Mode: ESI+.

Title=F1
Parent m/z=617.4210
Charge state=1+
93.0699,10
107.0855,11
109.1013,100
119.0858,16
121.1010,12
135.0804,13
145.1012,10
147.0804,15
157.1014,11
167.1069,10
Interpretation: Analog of Fucoxanthin (CC(=O)OC1CC(C)(C)C(=C=CC(C)=CC=CC(C)=CC=CC=C(C)C=CC=C(C)C(=O)CC23OC2(C)CC(O)CC3(C)C)C(C)(O)C1); mass difference -42.0106, -C2H2O. Likely C40H56O5, observed as [M+H]+. Suggests an acetyl group removed. The formula is firmer than the structure. Elutes at 9.7 min.
Annotated peaks: 157.1014 C12H13+; 147.0804 C10H11O+; 145.1012 C11H13+; 135.0804 C9H11O+; 121.1010 C9H13+; 119.0858 C9H11+; 109.1013 C8H13+; 107.0855 C8H11+; 93.0699 C7H9+

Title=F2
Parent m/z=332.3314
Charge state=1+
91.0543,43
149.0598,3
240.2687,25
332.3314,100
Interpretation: Ion formula C23H42N+; adduct and structure open. Class: Benzene and substituted derivatives. (p = 1.00). Elutes at 9.8 min.
Annotated peaks: 332.3314 precursor; 240.2687 C16H34N+; 91.0543 C7H7+

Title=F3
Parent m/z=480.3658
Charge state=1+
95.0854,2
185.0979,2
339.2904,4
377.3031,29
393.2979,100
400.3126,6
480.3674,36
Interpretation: No annotation. Elutes at 9.5 min.

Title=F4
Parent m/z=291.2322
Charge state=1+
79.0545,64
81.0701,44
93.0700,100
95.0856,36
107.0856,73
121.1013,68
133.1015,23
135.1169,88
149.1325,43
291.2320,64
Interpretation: Ion formula C19H31O2+; adduct and structure open. (p = 1.00). Elutes at 9.7 min.
Annotated peaks: 291.2320 precursor; 149.1325 C11H17+; 135.1169 C10H15+; 133.1015 C10H13+; 121.1013 C9H13+; 107.0856 C8H11+; 95.0856 C7H11+; 93.0700 C7H9+; 81.0701 C6H9+; 79.0545 C6H7+

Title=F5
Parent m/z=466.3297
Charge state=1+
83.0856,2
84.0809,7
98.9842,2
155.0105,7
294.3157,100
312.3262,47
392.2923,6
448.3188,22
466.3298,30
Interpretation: Likely formula C23H48NO6P ([M+H]+, ion C23H49NO6P+). Class: Glycerophospholipids. (p = 0.97). Elutes at 9.8 min.
Annotated peaks: 466.3298 precursor; 448.3188 C23H47NO5P+; 392.2923 C20H43NO4P+; 312.3262 C20H42NO+; 294.3157 C20H40N+; 155.0105 C3H8O5P+; 84.0809 C5H10N+

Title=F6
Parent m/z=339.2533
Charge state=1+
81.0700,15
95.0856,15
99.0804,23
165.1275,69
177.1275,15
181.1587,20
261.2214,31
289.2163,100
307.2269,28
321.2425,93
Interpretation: Likely formula C20H34O4 ([M+H]+, ion C20H35O4+). (p = 0.99). Elutes at 9.8 min.
Annotated peaks: 321.2425 C20H33O3+; 307.2269 C19H31O3+; 289.2163 C19H29O2+; 261.2214 C18H29O+; 181.1587 C12H21O+; 177.1275 C12H17O+; 165.1275 C11H17O+; 99.0804 C6H11O+; 95.0856 C7H11+; 81.0700 C6H9+

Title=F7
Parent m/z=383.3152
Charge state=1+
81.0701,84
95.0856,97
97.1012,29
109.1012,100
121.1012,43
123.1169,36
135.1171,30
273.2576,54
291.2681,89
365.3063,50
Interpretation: Likely formula C23H42O4 ([M+H]+, ion C23H43O4+). Class: Glycerolipids. (p = 0.91). Elutes at 9.8 min.
Annotated peaks: 365.3063 C23H41O3+; 291.2681 C20H35O+; 273.2576 C20H33+; 135.1171 C10H15+; 123.1169 C9H15+; 121.1012 C9H13+; 109.1012 C8H13+; 97.1012 C7H13+; 95.0856 C7H11+; 81.0701 C6H9+

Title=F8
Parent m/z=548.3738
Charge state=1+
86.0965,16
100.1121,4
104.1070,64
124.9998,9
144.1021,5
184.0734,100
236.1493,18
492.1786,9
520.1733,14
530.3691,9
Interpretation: Level 3: LPC 20:2 | C28H54NO7P | [M+H]+. Elutes at 9.5 min.
Annotated peaks: 184.0734 C5H15NO4P+; 144.1021 C7H14NO2+; 124.9998 C2H6O4P+; 104.1070 C5H14NO+; 86.0965 C5H12N+

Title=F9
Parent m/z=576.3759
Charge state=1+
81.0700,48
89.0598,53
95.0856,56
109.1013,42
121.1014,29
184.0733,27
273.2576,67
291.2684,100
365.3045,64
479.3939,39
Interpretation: Likely formula C29H50O10 ([M+NH4]+, ion C29H54NO10+). Class: Fatty Acyls. (p = 0.97). Elutes at 9.8 min.
Annotated peaks: 365.3045 C23H41O3+; 291.2684 C20H35O+; 273.2576 C20H33+; 184.0733 C9H12O4+•; 121.1014 C9H13+; 109.1013 C8H13+; 95.0856 C7H11+; 89.0598 C4H9O2+; 81.0700 C6H9+

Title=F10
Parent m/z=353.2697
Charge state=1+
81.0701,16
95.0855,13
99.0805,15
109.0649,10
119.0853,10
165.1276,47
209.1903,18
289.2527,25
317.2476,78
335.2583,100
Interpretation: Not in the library, but it fragments like FA 18:2;O offset by +56.0262 = +C3H4O. Ion C21H37O4+, neutral C21H36O4. Treat the relationship as a lead only. Elutes at 9.6 min.
Annotated peaks: 335.2583 C21H35O3+; 317.2476 C21H33O2+; 289.2527 C20H33O+; 165.1276 C11H17O+; 119.0853 C9H11+; 99.0805 C6H11O+; 95.0855 C7H11+; 81.0701 C6H9+

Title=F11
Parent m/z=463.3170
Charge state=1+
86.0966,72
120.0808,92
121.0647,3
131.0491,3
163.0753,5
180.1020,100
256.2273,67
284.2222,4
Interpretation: Likely formula C26H42N2O5 ([M+H]+, ion C26H43N2O5+). Class: Carboxylic acids and derivatives. (p = 0.99). Elutes at 9.6 min.
Annotated peaks: 256.2273 C15H30NO2+; 180.1020 C10H14NO2+; 163.0753 C10H11O2+; 120.0808 C8H10N+; 86.0966 C5H12N+
Possible structures for C26H42N2O5 [M+H]+ (probability): CCCCCCCCC(O)C(=O)NC(CC(C)C)C(=O)NC(Cc1ccccc1)C(=O)OC (in silico) (0.07); CCCCCCCC(O)CC(=O)NC(CC(C)C)C(=O)NC(Cc1ccccc1)C(=O)OC (in silico) (0.05); not listed (0.88)

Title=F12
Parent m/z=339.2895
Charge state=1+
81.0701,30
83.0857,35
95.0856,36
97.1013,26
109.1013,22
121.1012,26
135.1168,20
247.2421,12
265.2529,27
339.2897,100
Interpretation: Ion formula C21H39O3+; adduct and structure open. Class: Glycerolipids. (p = 1.00). Elutes at 9.6 min.
Annotated peaks: 339.2897 precursor; 265.2529 C18H33O+; 247.2421 C18H31+; 135.1168 C10H15+; 121.1012 C9H13+; 109.1013 C8H13+; 97.1013 C7H13+; 95.0856 C7H11+; 83.0857 C6H11+; 81.0701 C6H9+

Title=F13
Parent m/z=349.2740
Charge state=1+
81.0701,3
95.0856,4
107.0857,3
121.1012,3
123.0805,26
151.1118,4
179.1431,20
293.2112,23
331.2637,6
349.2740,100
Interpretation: Likely formula C22H36O3 ([M+H]+, ion C22H37O3+). (p = 0.76). Elutes at 9.8 min.
Annotated peaks: 349.2740 precursor; 331.2637 C22H35O2+; 293.2112 C18H29O3+; 179.1431 C12H19O+; 151.1118 C10H15O+; 123.0805 C8H11O+; 121.1012 C9H13+; 107.0857 C8H11+; 95.0856 C7H11+; 81.0701 C6H9+
Possible structures for C22H36O3 [M+H]+ (probability): 12,15-Epoxy-13,14-dimethyleicosa-10,12,14-trienoic acid, CCCCCc1oc(C=CCCCCCCCCC(=O)O)c(C)c1C (0.26); not listed (0.74)

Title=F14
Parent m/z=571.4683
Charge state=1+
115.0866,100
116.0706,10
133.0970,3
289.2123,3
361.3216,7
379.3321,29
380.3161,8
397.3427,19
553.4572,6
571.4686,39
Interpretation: Likely formula C32H62N2O6 ([M+H]+, ion C32H63N2O6+). Class: Carboxylic acids and derivatives. (p = 0.99). Elutes at 9.7 min.
Annotated peaks: 571.4686 precursor; 553.4572 C32H61N2O5+; 397.3427 C23H45N2O3+; 380.3161 C23H42NO3+; 379.3321 C23H43N2O2+; 116.0706 C5H10NO2+; 115.0866 C5H11N2O+

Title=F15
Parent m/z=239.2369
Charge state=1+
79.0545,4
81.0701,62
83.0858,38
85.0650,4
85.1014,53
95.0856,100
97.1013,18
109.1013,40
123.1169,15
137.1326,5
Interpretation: Ion formula C16H31O+; adduct and structure open. (p = 1.00). Elutes at 9.5 min.
Annotated peaks: 137.1326 C10H17+; 123.1169 C9H15+; 109.1013 C8H13+; 97.1013 C7H13+; 95.0856 C7H11+; 85.1014 C6H13+; 83.0858 C6H11+; 81.0701 C6H9+; 79.0545 C6H7+

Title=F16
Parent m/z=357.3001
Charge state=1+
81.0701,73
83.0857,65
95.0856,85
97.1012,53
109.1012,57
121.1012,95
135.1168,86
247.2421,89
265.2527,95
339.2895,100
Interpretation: C21H40O4, seen as [M+H]+: MG 18:1. Elutes at 9.6 min.
Annotated peaks: 339.2895 C21H39O3+; 265.2527 C18H33O+; 247.2421 C18H31+; 135.1168 C10H15+; 121.1012 C9H13+; 109.1012 C8H13+; 97.1012 C7H13+; 95.0856 C7H11+; 83.0857 C6H11+; 81.0701 C6H9+

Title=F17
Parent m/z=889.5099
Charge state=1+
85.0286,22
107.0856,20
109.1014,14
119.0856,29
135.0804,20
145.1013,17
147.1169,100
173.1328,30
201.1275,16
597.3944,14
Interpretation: Likely formula C52H72O12 ([M+H]+, ion C52H73O12+). Class: Prenol lipids. (p = 0.98). Elutes at 9.5 min.
Annotated peaks: 597.3944 C40H53O4+; 201.1275 C14H17O+; 173.1328 C13H17+; 147.1169 C11H15+; 145.1013 C11H13+; 135.0804 C9H11O+; 119.0856 C9H11+; 109.1014 C8H13+; 107.0856 C8H11+; 85.0286 C4H5O2+
Possible structures for C52H72O12 [M+H]+ (probability): astaxanthin dirhamnoside, CC(C=CC=C(C)C=CC1=C(C)C(=O)C(OC2OC(C)C(O)C(O)C2O)CC1(C)C)=CC=CC=C(C)C=CC=C(C)C=CC1=C(C)C(=O)C(OC2OC(C)C(O)C(O)C2O)CC1(C)C (0.15); not listed (0.85)

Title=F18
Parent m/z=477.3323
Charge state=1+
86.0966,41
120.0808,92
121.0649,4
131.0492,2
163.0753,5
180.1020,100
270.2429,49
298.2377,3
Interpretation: Likely formula C27H44N2O5 ([M+H]+, ion C27H45N2O5+). (p = 0.98). Elutes at 9.8 min.
Annotated peaks: 270.2429 C16H32NO2+; 180.1020 C10H14NO2+; 163.0753 C10H11O2+; 120.0808 C8H10N+; 86.0966 C5H12N+

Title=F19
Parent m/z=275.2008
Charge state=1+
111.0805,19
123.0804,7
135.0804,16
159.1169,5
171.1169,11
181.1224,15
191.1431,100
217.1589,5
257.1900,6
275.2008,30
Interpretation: Ion formula C18H27O2+; adduct and structure open. (p = 1.00). Elutes at 9.4 min.
Annotated peaks: 275.2008 precursor; 257.1900 C18H25O+; 217.1589 C15H21O+; 191.1431 C13H19O+; 181.1224 C11H17O2+; 171.1169 C13H15+; 159.1169 C12H15+; 135.0804 C9H11O+; 123.0804 C8H11O+; 111.0805 C7H11O+

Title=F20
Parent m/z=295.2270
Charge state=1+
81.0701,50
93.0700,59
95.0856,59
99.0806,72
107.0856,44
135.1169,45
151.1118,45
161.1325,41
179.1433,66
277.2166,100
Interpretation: Likely formula C18H30O3 ([M+H]+, ion C18H31O3+). (p = 0.89). Elutes at 9.4 min.
Annotated peaks: 277.2166 C18H29O2+; 179.1433 C12H19O+; 161.1325 C12H17+; 151.1118 C10H15O+; 135.1169 C10H15+; 107.0856 C8H11+; 99.0806 C6H11O+; 95.0856 C7H11+; 93.0700 C7H9+; 81.0701 C6H9+

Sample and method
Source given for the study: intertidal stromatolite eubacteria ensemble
Mass spectrometer: Q Exactive
Preparation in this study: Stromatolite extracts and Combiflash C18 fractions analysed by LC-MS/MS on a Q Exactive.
Material: stromatolite
Setting: intertidal pool
Flag: 7
Data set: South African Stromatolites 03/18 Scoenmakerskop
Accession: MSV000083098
